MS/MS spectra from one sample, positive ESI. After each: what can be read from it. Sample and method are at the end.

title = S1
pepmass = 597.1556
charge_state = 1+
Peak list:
1) 97.0283/22 = C5H5O2+
2) 136.0613/100
3) 137.0678/5
4) 152.0561/8
5) 164.0399/4
6) 182.0477/4
7) 185.0933/5 = C6H18O4P+
8) 188.0703/13
9) 205.0989/5 = C9H18O3P+
10) 213.1135/3
11) 221.0374/3
12) 233.0814/4
13) 250.0946/8 = C8H17N3O4P+
14) 268.1033/23
15) 269.1064/6
16) 272.1705/5
17) 330.0614/19
18) 348.0730/20
19) 349.0706/4
20) 355.1110/3
21) 462.1000/31
22) 463.0931/7
//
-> C20H26N10O10P+; most likely C20H25N10O10P as [M+H]+. No structure assigned. Likely class: Purine nucleotides. RT = 2.3 min.
Ranked candidates for C20H25N10O10P [M+H]+: Nc1ncnc2c1ncn2C1OC(COP(=O)(O)OC2C(CO)OC(n3cnc4c(N)ncnc43)C2O)C(O)C1O: 46% | Nc1ncnc2c1ncn2C1OC(COP(=O)(O)OC2C(O)C(CO)OC2n2cnc3c(N)ncnc32)C(O)C1O: 18% | Nc1ncnc2c1ncn2C1OC(COP(=O)(O)OCC2OC(n3cnc4c(N)ncnc43)C(O)C2O)C(O)C1O: 3% | Nc1ncnc2c1ncn2C1OC(CO)C(OP(=O)(O)OC2C(CO)OC(n3cnc4c(N)ncnc43)C2O)C1O: 3% | other: 30%

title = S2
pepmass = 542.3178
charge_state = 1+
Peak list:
1) 86.0986/3
2) 104.1080/52
3) 146.9816/43 = C2H5NaO4P+
4) 184.0722/3
5) 337.2711/25 = C19H38NaO3+
6) 338.2773/5
7) 439.2231/4
8) 483.2473/100 = C23H41NaO7P+ (loss of C3H9N)
9) 484.2521/29
10) 485.2527/5
11) 542.3217/8 = C26H50NNaO7P+ precursor
//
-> C26H50NNaO7P+; most likely C26H50NO7P as [M+Na]+. No structure assigned. Likely class: Glycerophospholipids. RT = 6.4 min

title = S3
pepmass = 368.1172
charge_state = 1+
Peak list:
1) 84.0475/6
2) 110.0727/12
3) 117.0567/7
4) 120.0801/6 = C8H10N+
5) 136.0627/84 = C7H8N2O+•
6) 137.0428/7
7) 137.0623/5
8) 146.0577/13
9) 148.0616/15 = C6H6N5+
10) 162.0763/99 = C6H12NO4+
11) 163.0800/12
12) 170.0565/5 = C6H8N3O3+
13) 174.0532/6
14) 183.1145/5
15) 188.0558/94
16) 192.0503/82 = C6H10NO6+
17) 193.0536/17
18) 206.0659/29 = C7H12NO6+
19) 207.0691/6
20) 234.0605/20 = C8H12NO7+
21) 252.0705/100
22) 253.0755/9
//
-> C14H18N5O7+; most likely C14H17N5O7 as [M+H]+. No structure assigned. Likely class: Purine nucleosides. RT = 2.5 min.
Ranked candidates for C14H17N5O7 [M+H]+: O=C(O)CC(Nc1ncnc2c1ncn2C1CC(O)C(CO)O1)C(=O)O (in silico): 21% | other: 79%

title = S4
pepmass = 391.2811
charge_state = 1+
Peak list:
1) 105.0695/16 = C8H9+
2) 107.0856/20 = C8H11+
3) 119.0860/28 = C9H11+
4) 131.0853/21 = C10H11+
5) 133.1016/30 = C10H13+
6) 145.1013/100 = C11H13+
7) 147.1168/35 = C11H15+
8) 149.1329/34 = C11H17+
9) 157.0992/23
10) 159.1158/28 = C12H15+
11) 161.1318/18 = C12H17+
12) 171.1143/18
13) 173.1326/18 = C13H17+
14) 185.1317/23 = C14H17+
15) 199.1475/64 = C15H19+
16) 201.1638/40 = C15H21+
17) 213.1623/28
18) 215.1788/38 = C16H23+
19) 227.1789/25 = C17H23+
20) 309.2555/83
21) 310.2598/17
22) 355.2592/26
//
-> [M+H]+ of 12-Ketolithocholic acid (C24H38O4); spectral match. CC(CCC(=O)O)C1CCC2C3CCC4CC(O)CCC4(C)C3CC(=O)C12C A positional isomer or stereoisomer could give the same spectrum. Belongs to Lipids and lipid-like molecules / Steroids and steroid derivatives. RT = 5.9 min

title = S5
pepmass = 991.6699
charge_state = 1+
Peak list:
1) 104.1080/10
2) 184.0724/7 = C5H15NO4P+
3) 496.2720/3
4) 496.3386/100 = C24H51NO7P+
5) 497.3441/24
6) 498.3451/5
7) 518.3214/16
8) 519.3203/3
9) 599.4386/4
10) 991.6768/18 = C48H101N2O14P2+ precursor
//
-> Ion formula C48H101N2O14P2+; adduct and structure open. Likely class: Glycerophospholipids. RT = 6.6 min

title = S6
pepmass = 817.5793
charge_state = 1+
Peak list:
1) 337.2520/9 = C24H33O+
2) 355.2614/100 = C24H35O2+
3) 356.2633/23
4) 373.2729/78 = C24H37O3+
5) 374.2760/18
6) 375.2747/4
7) 377.2778/3
8) 391.2781/5
9) 395.2903/9
//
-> Ion formula C48H81O10+; adduct and structure open. Likely class: Steroids and steroid derivatives. RT = 5.0 min

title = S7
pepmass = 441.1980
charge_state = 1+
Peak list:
1) 117.0341/6 = C8H5O+
2) 145.0281/44 = C9H5O2+
3) 146.0303/4
4) 149.0585/3
5) 177.0539/100 = C10H9O3+
6) 178.0573/10
7) 265.1551/6 = C14H21N2O3+
//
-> Formula C24H28N2O6, ion [M+H]+. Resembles Diferuloyl putrescine (COc1cc(C=CC(=O)NCCCCNC(=O)C=Cc2ccc(O)c(OC)c2)ccc1O) but not peak for peak; possibly an isomer. Compound class: Benzenoids / Phenols. RT = 4.4 min

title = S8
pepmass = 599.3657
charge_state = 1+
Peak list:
1) 146.0604/55 = C9H8NO+
2) 147.0623/6
3) 174.0550/40 = C10H8NO2+
4) 175.0556/3
5) 192.0648/100 = C10H10NO3+
6) 193.0674/11
7) 241.1953/4
8) 337.2510/4 = C24H33O+
9) 355.2603/54 = C19H35N2O4+
10) 356.2632/20
//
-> C34H51N2O7+; most likely C34H47NO7 as [M+NH4]+. No structure assigned. Likely class: Steroids and steroid derivatives. RT = 6.4 min.
Ranked candidates for C34H47NO7 [M+NH4]+: CC(CCC(=O)O)C1CCC2C3C(O)CC4CC(OC(=O)CC5C(=O)Nc6ccccc65)CCC4(C)C3CC(O)C12C (in silico): 15% | other: 85%

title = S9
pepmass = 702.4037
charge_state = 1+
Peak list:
1) 165.0902/3
2) 184.0722/59 = C5H15NO4P+
3) 229.1507/5
4) 287.1736/6
5) 333.1778/100
6) 334.1812/21
7) 430.2256/5
8) 446.2637/5
9) 447.2555/5
10) 474.2563/12
//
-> The ion is best explained as C39H61NO8P+. RT = 5.9 min

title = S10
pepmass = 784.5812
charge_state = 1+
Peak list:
1) 86.0982/4
2) 146.9807/22
3) 158.9634/3
4) 184.0725/100 = C5H15NO4P+
5) 185.0729/5
6) 226.9528/3
7) 379.9055/3
8) 601.5165/13 = C39H69O4+
9) 602.5181/4
10) 725.5182/8
11) 726.5068/6 = C40H73NO8P+ (loss of C4H10)
12) 727.4520/4
13) 782.5664/6
14) 784.5789/15 = C44H83NO8P+ precursor
//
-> Lipid PC 36:3 (C44H82NO8P, [M+H]+); chains and positions are not fixed. RT = 13.1 min

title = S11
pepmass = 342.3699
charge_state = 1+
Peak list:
1) 81.0702/1
2) 85.0630/1
3) 109.0653/1
4) 121.1023/2
5) 133.1007/1
6) 145.1058/1
7) 178.0598/1
8) 182.1898/1
9) 184.2062/21 = C12H26N+
10) 185.2071/3
11) 186.2217/37 = C12H28N+
12) 187.2232/8
13) 200.1983/7
14) 201.2102/3
15) 202.2154/16
16) 203.2180/4
17) 306.1825/1
18) 324.2438/1
19) 342.3710/100 = C22H48NO+ precursor
//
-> C22H48NO+; most likely C22H48NO as [M]+. No structure assigned. RT = 6.1 min.
Ranked candidates for C22H48NO [M]+: CCCCCCCCCC[N+](C)(C)CCCCCCCCCCO (in silico): 21% | other: 79%

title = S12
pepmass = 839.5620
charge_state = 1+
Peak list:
1) 177.0521/5 = C8H10NaO3+
2) 355.2584/9
3) 356.2639/4
4) 361.2784/4
5) 373.2712/10 = C22H38NaO3+
6) 374.2739/6
7) 379.2951/8
8) 431.2737/100 = C33H35+
9) 432.2780/24
//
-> Ion formula C48H80NaO10+; adduct and structure open. Likely class: Steroids and steroid derivatives. RT = 5.1 min

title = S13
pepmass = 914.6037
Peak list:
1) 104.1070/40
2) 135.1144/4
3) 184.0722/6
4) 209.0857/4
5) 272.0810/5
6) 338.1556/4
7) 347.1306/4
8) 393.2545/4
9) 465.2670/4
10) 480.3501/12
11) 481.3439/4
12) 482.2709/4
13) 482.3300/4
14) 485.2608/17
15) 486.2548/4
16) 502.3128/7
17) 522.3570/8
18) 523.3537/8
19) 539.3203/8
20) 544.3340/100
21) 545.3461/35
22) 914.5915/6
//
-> No annotation. RT = 6.8 min

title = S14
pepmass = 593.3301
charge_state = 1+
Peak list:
1) 180.1013/53 = C10H14NO2+
2) 181.1044/10
3) 301.1535/100 = C17H21N2O3+
4) 302.1580/15
//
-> Ion formula C33H45N4O6+; adduct and structure open. Likely class: Tetrapyrroles and derivatives. RT = 7.2 min

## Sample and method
Organism: Mus musculus
Instrument: maXis 4G
Preparation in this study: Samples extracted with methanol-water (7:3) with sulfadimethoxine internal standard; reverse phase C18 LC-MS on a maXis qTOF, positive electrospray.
Sample metadata: extract: methanol-water (7:3); material: feces; treatment: vehicle
Project: Bile acids gavage experiment
Tags: bile acids, mice
